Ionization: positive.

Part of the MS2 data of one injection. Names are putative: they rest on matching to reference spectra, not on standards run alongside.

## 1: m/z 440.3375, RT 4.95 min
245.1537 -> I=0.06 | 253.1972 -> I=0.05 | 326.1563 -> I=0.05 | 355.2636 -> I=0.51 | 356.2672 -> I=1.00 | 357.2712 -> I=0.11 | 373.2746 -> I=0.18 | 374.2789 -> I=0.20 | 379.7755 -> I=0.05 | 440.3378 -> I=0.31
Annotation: Unknown.

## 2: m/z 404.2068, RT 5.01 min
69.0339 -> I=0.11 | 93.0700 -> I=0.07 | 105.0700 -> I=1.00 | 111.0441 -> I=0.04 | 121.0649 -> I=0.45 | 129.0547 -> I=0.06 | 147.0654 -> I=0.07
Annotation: C22H30NO6+; most likely C22H26O6 as [M+NH4]+. No structure assigned.
Assigned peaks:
  147.0654 = C6H11O4+
  129.0547 = C6H9O3+
  121.0649 = C8H9O+
  111.0441 = C6H7O2+
  105.0700 = C8H9+
  93.0700 = C7H9+
  69.0339 = C4H5O+
Candidates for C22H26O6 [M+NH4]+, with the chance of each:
  Cc1ccc(C2OC3COC(c4ccc(C)cc4)OC3C(C(O)CO)O2)cc1, p=0.47
  Cc1ccc(C2OCC(C(O)C(O)C3COC(c4ccc(C)cc4)O3)O2)cc1, p=0.09
  Cc1ccccc1C1OC2COC(c3ccccc3C)OC2C(C(O)CO)O1, p=0.04
  Cc1ccc(C2OCC(C3OC(c4ccc(C)cc4)OC3C(O)CO)O2)cc1, p=0.03
  not listed, p=0.37

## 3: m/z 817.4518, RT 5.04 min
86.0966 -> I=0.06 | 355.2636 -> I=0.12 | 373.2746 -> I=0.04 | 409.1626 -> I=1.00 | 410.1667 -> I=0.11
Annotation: Not annotated.

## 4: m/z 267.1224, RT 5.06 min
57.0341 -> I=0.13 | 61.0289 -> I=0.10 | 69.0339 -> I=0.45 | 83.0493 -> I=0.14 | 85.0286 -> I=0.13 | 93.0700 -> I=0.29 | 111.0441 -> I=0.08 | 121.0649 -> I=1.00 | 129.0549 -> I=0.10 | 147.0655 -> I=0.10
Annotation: The ion is C14H19O5+.
Assigned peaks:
  147.0655 = C6H11O4+ (C8H8O lost)
  129.0549 = C6H9O3+ (C8H10O2 lost)
  121.0649 = C8H9O+ (C6H10O4 lost)
  111.0441 = C6H7O2+ (C8H12O3 lost)
  93.0700 = C7H9+ (C7H10O5 lost)
  85.0286 = C4H5O2+ (C10H14O3 lost)
  83.0493 = C5H7O+ (C9H12O4 lost)
  69.0339 = C4H5O+ (C10H14O4 lost)
  61.0289 = C2H5O2+
  57.0341 = C3H5O+
Candidates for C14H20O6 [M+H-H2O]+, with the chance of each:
  Cc1ccc(C2OC(CO)C(O)C(C(O)CO)O2)cc1, p=0.06
  Cc1ccc(C2OCC(O)C(C(O)C(O)CO)O2)cc1, p=0.06
  not listed, p=0.88

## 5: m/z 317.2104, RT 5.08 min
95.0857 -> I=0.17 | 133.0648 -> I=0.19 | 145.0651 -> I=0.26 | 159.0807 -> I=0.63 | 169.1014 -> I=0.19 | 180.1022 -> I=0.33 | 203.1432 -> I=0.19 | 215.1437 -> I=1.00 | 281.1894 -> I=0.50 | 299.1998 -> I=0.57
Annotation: The ion is C20H29O3+.
Assigned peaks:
  299.1998 = C20H27O2+ (H2O lost)
  281.1894 = C20H25O+ (2 H2O lost)
  215.1437 = C15H19O+ (C5H10O2 lost)
  203.1432 = C14H19O+ (C6H10O2 lost)
  169.1014 = C13H13+ (C7H16O3 lost)
  159.0807 = C11H11O+ (C9H18O2 lost)
  145.0651 = C10H9O+ (C10H20O2 lost)
  133.0648 = C9H9O+ (C11H20O2 lost)
  95.0857 = C7H11+
Candidates, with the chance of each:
  15-deoxy-PGJ2, CCCCCC=CC=C1C(=O)C=CC1CC=CCCCC(=O)O as [M+H]+, p=0.30
  delta-12-PGJ2 (LMFA03010020), CCCCCC(O)CC=C1C(=O)C=CC1CC=CCCCC(=O)O as [M+H-H2O]+, p=0.11
  15-deoxy-Delta(12,14)-prostaglandin A2, CCCCCC=CC=C1C=CC(=O)C1CC=CCCCC(=O)O as [M+H]+, p=0.09
  not listed, p=0.50

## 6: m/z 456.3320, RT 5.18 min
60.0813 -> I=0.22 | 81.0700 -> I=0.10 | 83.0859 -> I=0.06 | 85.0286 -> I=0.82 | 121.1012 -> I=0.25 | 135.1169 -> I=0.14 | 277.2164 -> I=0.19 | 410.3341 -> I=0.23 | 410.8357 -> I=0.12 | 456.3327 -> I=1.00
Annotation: [M+H]+ of CAR 18:2;O2, C25H45NO6 (rule-based lipid annotation).
Assigned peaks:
  456.3327 = C25H46NO6+ precursor
  277.2164 = C18H29O2+ (C7H17NO4 lost)
  135.1169 = C10H15+
  121.1012 = C9H13+
  85.0286 = C4H5O2+
  83.0859 = C6H11+
  81.0700 = C6H9+
  60.0813 = C3H10N+

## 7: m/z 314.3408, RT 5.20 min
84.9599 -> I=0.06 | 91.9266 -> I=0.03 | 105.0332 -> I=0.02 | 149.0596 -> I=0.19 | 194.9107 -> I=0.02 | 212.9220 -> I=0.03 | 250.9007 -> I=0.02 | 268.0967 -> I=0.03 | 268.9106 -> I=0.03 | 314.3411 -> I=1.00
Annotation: No confident match or formula.

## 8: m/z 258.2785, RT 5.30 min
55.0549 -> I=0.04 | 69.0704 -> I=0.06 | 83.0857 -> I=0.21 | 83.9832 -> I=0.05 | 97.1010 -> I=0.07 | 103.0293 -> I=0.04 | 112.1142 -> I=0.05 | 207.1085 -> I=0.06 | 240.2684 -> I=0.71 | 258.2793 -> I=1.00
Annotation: C16H36NO+; most likely C16H35NO as [M+H]+. No structure assigned.
Assigned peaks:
  258.2793 = C16H36NO+ precursor
  240.2684 = C16H34N+ (H2O lost)
  97.1010 = C7H13+ (C9H23NO lost)
  83.0857 = C6H11+ (C10H25NO lost)
  69.0704 = C5H9+ (C11H27NO lost)
  55.0549 = C4H7+
Candidates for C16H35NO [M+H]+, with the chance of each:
  1-aminohexadecan-2-ol, CCCCCCCCCCCCCCC(O)CN, p=0.22
  CCCCCCCCCCCCC(O)CCCN (in silico), p=0.03
  not listed, p=0.75

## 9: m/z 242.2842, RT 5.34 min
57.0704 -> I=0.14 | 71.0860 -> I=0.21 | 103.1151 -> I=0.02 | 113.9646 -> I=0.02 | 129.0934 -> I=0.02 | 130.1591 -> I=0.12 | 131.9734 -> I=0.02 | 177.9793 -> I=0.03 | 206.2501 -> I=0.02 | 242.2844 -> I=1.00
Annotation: The ion is C16H36N+. Likely class: Organonitrogen compounds.
Assigned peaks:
  242.2844 = C16H36N+ precursor
  130.1591 = C8H20N+ (C8H16 lost)
  71.0860 = C5H11+ (C11H25N lost)
  57.0704 = C4H9+ (C12H27N lost)

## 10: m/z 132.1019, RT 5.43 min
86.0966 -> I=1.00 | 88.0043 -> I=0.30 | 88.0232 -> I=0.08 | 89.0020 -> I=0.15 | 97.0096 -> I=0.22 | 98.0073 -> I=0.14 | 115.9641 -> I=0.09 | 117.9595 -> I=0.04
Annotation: C6H14NO2+; most likely C6H13NO2 as [M+H]+. No structure assigned. Likely class: Carboxylic acids and derivatives.
Assigned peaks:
  86.0966 = C5H12N+ (CH2O2 lost)
Candidates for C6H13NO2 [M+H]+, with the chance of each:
  Leucine, CC(C)CC(N)C(=O)O, p=0.13
  Isoleucine, CCC(C)C(N)C(=O)O, p=0.06
  Norleucine, CCCCC(N)C(=O)O, p=0.04
  not listed, p=0.77

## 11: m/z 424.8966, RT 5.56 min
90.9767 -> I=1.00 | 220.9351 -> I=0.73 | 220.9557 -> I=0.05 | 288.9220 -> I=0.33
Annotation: Unassigned.

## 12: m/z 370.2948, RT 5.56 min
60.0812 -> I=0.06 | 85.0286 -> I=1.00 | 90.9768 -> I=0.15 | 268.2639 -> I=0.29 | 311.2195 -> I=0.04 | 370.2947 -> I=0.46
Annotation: The ion is C21H40NO4+. Likely class: Fatty Acyls.
Assigned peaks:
  370.2947 = C21H40NO4+ precursor
  268.2639 = C17H34NO+ (C4H6O3 lost)
  85.0286 = C4H5O2+
  60.0812 = C3H10N+

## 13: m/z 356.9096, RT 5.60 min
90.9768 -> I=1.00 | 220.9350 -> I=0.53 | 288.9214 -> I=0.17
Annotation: No annotation.

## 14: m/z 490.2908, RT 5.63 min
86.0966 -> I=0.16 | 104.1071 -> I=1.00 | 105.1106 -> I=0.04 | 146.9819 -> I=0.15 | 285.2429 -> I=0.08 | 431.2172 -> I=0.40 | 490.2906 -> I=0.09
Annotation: [M+Na]+ of LPC 14:0, C22H46NO7P; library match, given at the level the spectrum supports. Belongs to lysophosphatidylcholine.
Assigned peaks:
  490.2906 = C22H46NNaO7P+ precursor
  431.2172 = C19H37NaO7P+ (C3H9N lost)
  285.2429 = C17H33O3+
  146.9819 = C2H5NaO4P+
  104.1071 = C5H14NO+
  86.0966 = C5H12N+

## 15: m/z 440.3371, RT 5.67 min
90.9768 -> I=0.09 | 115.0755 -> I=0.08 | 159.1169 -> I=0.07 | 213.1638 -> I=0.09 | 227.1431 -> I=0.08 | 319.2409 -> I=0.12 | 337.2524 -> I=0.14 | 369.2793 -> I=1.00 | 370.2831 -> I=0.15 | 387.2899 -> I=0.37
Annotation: C25H42O5, [M+NH4]+: Cholic Acid, Methyl Ester or an isomer (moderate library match). COC(=O)CCC(C)C1CCC2C3C(O)CC4CC(O)CCC4(C)C3CC(O)C12C. Belongs to Lipids and lipid-like molecules > Steroids and steroid derivatives.
Assigned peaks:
  387.2899 = C25H39O3+ (2 H2O + NH3 lost)
  369.2793 = C25H37O2+ (H9NO3 lost)
  337.2524 = C24H33O+ (CH13NO4 lost)
  213.1638 = C16H21+
  159.1169 = C12H15+
  115.0755 = C6H11O2+

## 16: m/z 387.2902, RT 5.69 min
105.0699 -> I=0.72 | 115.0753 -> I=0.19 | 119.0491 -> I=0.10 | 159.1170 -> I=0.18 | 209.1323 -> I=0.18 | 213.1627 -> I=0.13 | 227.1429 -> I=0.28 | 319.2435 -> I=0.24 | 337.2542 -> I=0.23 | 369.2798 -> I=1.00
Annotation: The ion is C25H39O3+. Likely class: Steroids and steroid derivatives.
Assigned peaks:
  369.2798 = C25H37O2+ (H2O lost)
  337.2542 = C24H33O+ (CH6O2 lost)
  319.2435 = C24H31+ (CH8O3 lost)
  227.1429 = C16H19O+ (C9H20O2 lost)
  209.1323 = C16H17+ (C9H22O3 lost)
  159.1170 = C12H15+
  119.0491 = C8H7O+
  115.0753 = C6H11O2+
  105.0699 = C8H9+

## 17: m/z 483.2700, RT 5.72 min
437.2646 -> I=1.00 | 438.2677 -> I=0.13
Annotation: No annotation.

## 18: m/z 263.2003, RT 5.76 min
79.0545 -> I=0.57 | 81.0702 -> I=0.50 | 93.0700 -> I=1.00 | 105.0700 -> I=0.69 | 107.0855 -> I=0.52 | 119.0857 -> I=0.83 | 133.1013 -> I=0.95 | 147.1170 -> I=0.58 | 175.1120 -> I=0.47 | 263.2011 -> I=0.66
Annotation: The ion is C17H27O2+.
Assigned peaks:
  263.2011 = C17H27O2+ precursor
  175.1120 = C12H15O+ (C5H12O lost)
  147.1170 = C11H15+ (C6H12O2 lost)
  133.1013 = C10H13+ (C7H14O2 lost)
  119.0857 = C9H11+ (C8H16O2 lost)
  107.0855 = C8H11+ (C9H16O2 lost)
  105.0700 = C8H9+ (C9H18O2 lost)
  93.0700 = C7H9+ (C10H18O2 lost)
  81.0702 = C6H9+ (C11H18O2 lost)
  79.0545 = C6H7+ (C11H20O2 lost)

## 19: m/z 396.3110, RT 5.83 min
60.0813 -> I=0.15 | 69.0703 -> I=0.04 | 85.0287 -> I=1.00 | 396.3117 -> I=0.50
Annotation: The ion is C23H42NO4+.
Assigned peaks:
  396.3117 = C23H42NO4+ precursor
  85.0287 = C4H5O2+
  69.0703 = C5H9+
  60.0813 = C3H10N+

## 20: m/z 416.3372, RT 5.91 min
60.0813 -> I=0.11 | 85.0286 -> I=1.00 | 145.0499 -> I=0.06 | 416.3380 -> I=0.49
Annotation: CAR 16:0;O, C23H45NO5, [M+H]+; acylcarnitine by its class-specific fragments.
Assigned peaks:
  416.3380 = C23H46NO5+ precursor
  145.0499 = C6H9O4+
  85.0286 = C4H5O2+
  60.0813 = C3H10N+

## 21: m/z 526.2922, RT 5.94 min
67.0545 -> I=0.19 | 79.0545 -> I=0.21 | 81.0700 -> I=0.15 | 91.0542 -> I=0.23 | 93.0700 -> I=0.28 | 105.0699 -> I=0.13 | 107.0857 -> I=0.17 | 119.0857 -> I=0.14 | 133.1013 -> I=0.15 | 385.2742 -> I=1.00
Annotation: Fragments are those of a lysophosphatidylethanolamine. Mass fits LPE 22:6, C27H44NO7P, as [M+H]+. The chain is known only by its carbons and double bonds.
Assigned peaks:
  385.2742 = C25H37O3+ (C2H8NO4P lost)
  133.1013 = C10H13+
  119.0857 = C9H11+
  107.0857 = C8H11+
  105.0699 = C8H9+
  93.0700 = C7H9+
  91.0542 = C7H7+
  81.0700 = C6H9+
  79.0545 = C6H7+
  67.0545 = C5H7+

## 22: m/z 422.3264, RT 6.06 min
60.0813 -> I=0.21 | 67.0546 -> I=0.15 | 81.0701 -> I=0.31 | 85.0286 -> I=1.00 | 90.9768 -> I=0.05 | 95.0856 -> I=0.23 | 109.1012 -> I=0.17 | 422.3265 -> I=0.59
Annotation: The ion is C25H44NO4+. Likely class: Fatty Acyls.
Assigned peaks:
  422.3265 = C25H44NO4+ precursor
  109.1012 = C8H13+
  95.0856 = C7H11+
  85.0286 = C4H5O2+
  81.0701 = C6H9+
  67.0546 = C5H7+
  60.0813 = C3H10N+

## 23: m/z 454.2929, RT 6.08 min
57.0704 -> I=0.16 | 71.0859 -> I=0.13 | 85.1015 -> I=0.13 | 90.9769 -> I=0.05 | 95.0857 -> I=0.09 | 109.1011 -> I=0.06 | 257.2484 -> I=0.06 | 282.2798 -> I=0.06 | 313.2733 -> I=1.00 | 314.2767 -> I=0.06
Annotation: Level 3: LPE 16:0 | C21H44NO7P | [M+H]+.
Assigned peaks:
  313.2733 = C19H37O3+ (C2H8NO4P lost)
  282.2798 = C18H36NO+ (C3H9O6P lost)
  257.2484 = C16H33O2+ (C5H12NO5P lost)
  109.1011 = C8H13+
  95.0857 = C7H11+
  85.1015 = C6H13+
  71.0859 = C5H11+
  57.0704 = C4H9+

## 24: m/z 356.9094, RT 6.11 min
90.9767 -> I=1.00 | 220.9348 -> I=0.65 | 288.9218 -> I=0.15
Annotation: No annotation.

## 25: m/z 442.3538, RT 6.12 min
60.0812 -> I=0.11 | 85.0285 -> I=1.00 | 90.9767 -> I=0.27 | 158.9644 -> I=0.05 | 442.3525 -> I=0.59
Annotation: acylcarnitine; CAR 18:1;O; C25H47NO5; [M+H]+. The places of the oxygens and of any double bond are not determined.
Assigned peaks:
  442.3525 = C25H48NO5+ precursor
  85.0285 = C4H5O2+
  60.0812 = C3H10N+

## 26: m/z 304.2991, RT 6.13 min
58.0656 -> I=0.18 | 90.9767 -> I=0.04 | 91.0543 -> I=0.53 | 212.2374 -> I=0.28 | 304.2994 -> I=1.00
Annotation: Benzododecinium, CCCCCCCCCCCC[N+](C)(C)Cc1ccccc1 or a close isomer (C21H38N, [M]+).
Assigned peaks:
  304.2994 = C21H38N+ precursor
  212.2374 = C14H30N+ (C7H8 lost)
  91.0543 = C7H7+
  58.0656 = C3H8N+
Candidates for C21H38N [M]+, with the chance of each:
  Benzododecinium, CCCCCCCCCCCC[N+](C)(C)Cc1ccccc1, p=0.97
  not listed, p=0.03

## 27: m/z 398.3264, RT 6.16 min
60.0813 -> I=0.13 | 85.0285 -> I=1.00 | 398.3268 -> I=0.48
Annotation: Level 3: CAR 16:1 | C23H43NO4 | [M+H]+.
Assigned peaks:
  398.3268 = C23H44NO4+ precursor
  85.0285 = C4H5O2+
  60.0813 = C3H10N+

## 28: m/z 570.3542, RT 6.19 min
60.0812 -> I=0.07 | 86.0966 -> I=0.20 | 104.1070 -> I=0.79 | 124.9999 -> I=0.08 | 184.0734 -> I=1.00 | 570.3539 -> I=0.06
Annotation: [M+H]+ of LPC 22:5, C30H52NO7P (rule-based lipid annotation).
Assigned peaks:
  570.3539 = C30H53NO7P+ precursor
  184.0734 = C5H15NO4P+
  124.9999 = C2H6O4P+
  104.1070 = C5H14NO+
  86.0966 = C5H12N+
  60.0812 = C3H10N+

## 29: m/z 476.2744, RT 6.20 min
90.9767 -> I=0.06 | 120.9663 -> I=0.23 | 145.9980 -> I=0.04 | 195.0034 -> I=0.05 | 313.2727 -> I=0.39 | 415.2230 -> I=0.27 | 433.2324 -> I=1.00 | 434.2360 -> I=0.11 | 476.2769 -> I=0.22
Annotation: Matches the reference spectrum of LPE 16:0: C21H44NO7P, ion [M+Na]+. Branching and the place of the chain on the backbone are not determined.
Assigned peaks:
  476.2769 = C21H44NNaO7P+ precursor
  433.2324 = C19H39NaO7P+ (C2H5N lost)
  415.2230 = C19H37NaO6P+ (C2H7NO lost)
  313.2727 = C19H37O3+ (C2H7NNaO4P lost)
  195.0034 = C3H9NaO6P+
  145.9980 = C2H6NNaO3P+

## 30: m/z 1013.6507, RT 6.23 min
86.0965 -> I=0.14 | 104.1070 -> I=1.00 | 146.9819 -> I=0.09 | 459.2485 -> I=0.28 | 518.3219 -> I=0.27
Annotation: The ion is C48H100N2NaO14P2+. Likely class: Glycerophospholipids.
Assigned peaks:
  518.3219 = C24H50NNaO7P+
  146.9819 = C2H5NaO4P+
  104.1070 = C5H14NO+
  86.0965 = C5H12N+

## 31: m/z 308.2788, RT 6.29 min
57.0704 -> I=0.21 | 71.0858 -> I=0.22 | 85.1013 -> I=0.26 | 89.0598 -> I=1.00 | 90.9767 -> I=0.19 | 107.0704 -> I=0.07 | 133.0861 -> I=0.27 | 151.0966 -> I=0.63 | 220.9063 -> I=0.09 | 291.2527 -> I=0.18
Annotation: C16H38NO4+; most likely C16H34O4 as [M+NH4]+. No structure assigned. Likely class: Organooxygen compounds.
Assigned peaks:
  291.2527 = C16H35O4+ (NH3 lost)
  151.0966 = C6H15O4+ (C10H23N lost)
  107.0704 = C4H11O3+
  85.1013 = C6H13+
  71.0858 = C5H11+
  57.0704 = C4H9+
Candidates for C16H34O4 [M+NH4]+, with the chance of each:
  2-[2-(2-decoxyethoxy)ethoxy]ethanol, CCCCCCCCCCOCCOCCOCCO, p=0.49
  2-[2-[2-(8-methylnonoxy)ethoxy]ethoxy]ethanol, CC(C)CCCCCCCOCCOCCOCCO, p=0.14
  2-[2-[2-(3-methylnonoxy)ethoxy]ethoxy]ethanol, CCCCCCC(C)CCOCCOCCOCCO, p=0.06
  2-[2-[2-(7-methylnonoxy)ethoxy]ethoxy]ethanol, CCC(C)CCCCCCOCCOCCOCCO, p=0.04
  not listed, p=0.27

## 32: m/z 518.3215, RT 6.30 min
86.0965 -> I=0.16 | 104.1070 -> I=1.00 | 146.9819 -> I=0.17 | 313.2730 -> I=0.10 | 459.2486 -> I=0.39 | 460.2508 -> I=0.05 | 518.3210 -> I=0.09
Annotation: C24H50NO7P, seen as [M+Na]+: LPC 16:0.
Assigned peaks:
  518.3210 = C24H50NNaO7P+ precursor
  459.2486 = C21H41NaO7P+ (C3H9N lost)
  313.2730 = C19H37O3+
  146.9819 = C2H5NaO4P+
  104.1070 = C5H14NO+
  86.0965 = C5H12N+

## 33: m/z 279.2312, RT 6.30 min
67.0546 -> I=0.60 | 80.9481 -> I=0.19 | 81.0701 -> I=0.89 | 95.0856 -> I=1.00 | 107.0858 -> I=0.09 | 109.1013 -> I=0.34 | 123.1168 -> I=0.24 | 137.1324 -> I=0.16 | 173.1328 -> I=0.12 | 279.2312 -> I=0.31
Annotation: The ion is C18H31O2+. Likely class: Fatty Acyls.
Assigned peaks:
  279.2312 = C18H31O2+ precursor
  137.1324 = C10H17+ (C8H14O2 lost)
  123.1168 = C9H15+ (C9H16O2 lost)
  109.1013 = C8H13+ (C10H18O2 lost)
  107.0858 = C8H11+ (C10H20O2 lost)
  95.0856 = C7H11+ (C11H20O2 lost)
  81.0701 = C6H9+ (C12H22O2 lost)
  67.0546 = C5H7+

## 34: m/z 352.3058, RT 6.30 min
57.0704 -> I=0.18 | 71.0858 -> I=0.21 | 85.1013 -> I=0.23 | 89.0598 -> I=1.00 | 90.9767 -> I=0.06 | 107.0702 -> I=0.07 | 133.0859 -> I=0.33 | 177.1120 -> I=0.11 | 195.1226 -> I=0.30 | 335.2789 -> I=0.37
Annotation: C18H42NO5+; most likely C18H38O5 as [M+NH4]+. No structure assigned.
Assigned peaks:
  335.2789 = C18H39O5+ (NH3 lost)
  195.1226 = C8H19O5+ (C10H23N lost)
  107.0702 = C4H11O3+
  85.1013 = C6H13+
  71.0858 = C5H11+
  57.0704 = C4H9+
Candidates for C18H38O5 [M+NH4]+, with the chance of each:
  2-[2-[2-(2-decoxyethoxy)ethoxy]ethoxy]ethanol, CCCCCCCCCCOCCOCCOCCOCCO, p=0.37
  2-[2-[2-[2-(8-methylnonoxy)ethoxy]ethoxy]ethoxy]ethanol, CC(C)CCCCCCCOCCOCCOCCOCCO, p=0.05
  not listed, p=0.58

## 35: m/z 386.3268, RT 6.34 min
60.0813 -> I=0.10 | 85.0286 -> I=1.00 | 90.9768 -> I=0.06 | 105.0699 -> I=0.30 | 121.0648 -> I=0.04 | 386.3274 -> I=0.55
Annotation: [M+H]+ of CAR 15:0, C22H43NO4 (rule-based lipid annotation).
Assigned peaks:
  386.3274 = C22H44NO4+ precursor
  121.0648 = C8H9O+
  105.0699 = C8H9+
  85.0286 = C4H5O2+
  60.0813 = C3H10N+

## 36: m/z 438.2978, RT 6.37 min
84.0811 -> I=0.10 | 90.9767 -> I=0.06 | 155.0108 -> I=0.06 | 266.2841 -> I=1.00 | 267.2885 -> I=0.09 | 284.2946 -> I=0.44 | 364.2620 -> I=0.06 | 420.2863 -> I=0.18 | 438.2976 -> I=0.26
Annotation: Lipid LPE O-16:1 (C21H44NO6P, [M+H]+), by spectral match. Belongs to ether lysophosphatidylethanolamine.
Assigned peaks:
  438.2976 = C21H45NO6P+ precursor
  420.2863 = C21H43NO5P+ (H2O lost)
  364.2620 = C18H39NO4P+ (C3H6O2 lost)
  284.2946 = C18H38NO+ (C3H7O5P lost)
  266.2841 = C18H36N+ (C3H9O6P lost)
  155.0108 = C3H8O5P+
  84.0811 = C5H10N+

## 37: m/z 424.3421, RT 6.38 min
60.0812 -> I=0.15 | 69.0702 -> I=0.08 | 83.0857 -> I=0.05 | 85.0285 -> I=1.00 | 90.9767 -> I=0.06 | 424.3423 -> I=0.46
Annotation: The ion is C25H46NO4+. Likely class: Fatty Acyls.
Assigned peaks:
  424.3423 = C25H46NO4+ precursor
  85.0285 = C4H5O2+
  83.0857 = C6H11+
  69.0702 = C5H9+
  60.0812 = C3H10N+

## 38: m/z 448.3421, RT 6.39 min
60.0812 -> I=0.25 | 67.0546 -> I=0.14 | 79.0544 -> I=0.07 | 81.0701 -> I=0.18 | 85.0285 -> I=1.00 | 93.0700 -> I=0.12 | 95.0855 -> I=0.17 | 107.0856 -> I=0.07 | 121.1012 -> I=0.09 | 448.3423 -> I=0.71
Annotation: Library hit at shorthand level: CAR 20:4 | C27H45NO4 | [M+H]+.
Assigned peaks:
  448.3423 = C27H46NO4+ precursor
  121.1012 = C9H13+
  107.0856 = C8H11+
  95.0855 = C7H11+
  93.0700 = C7H9+
  85.0285 = C4H5O2+
  81.0701 = C6H9+
  79.0544 = C6H7+
  67.0546 = C5H7+
  60.0812 = C3H10N+
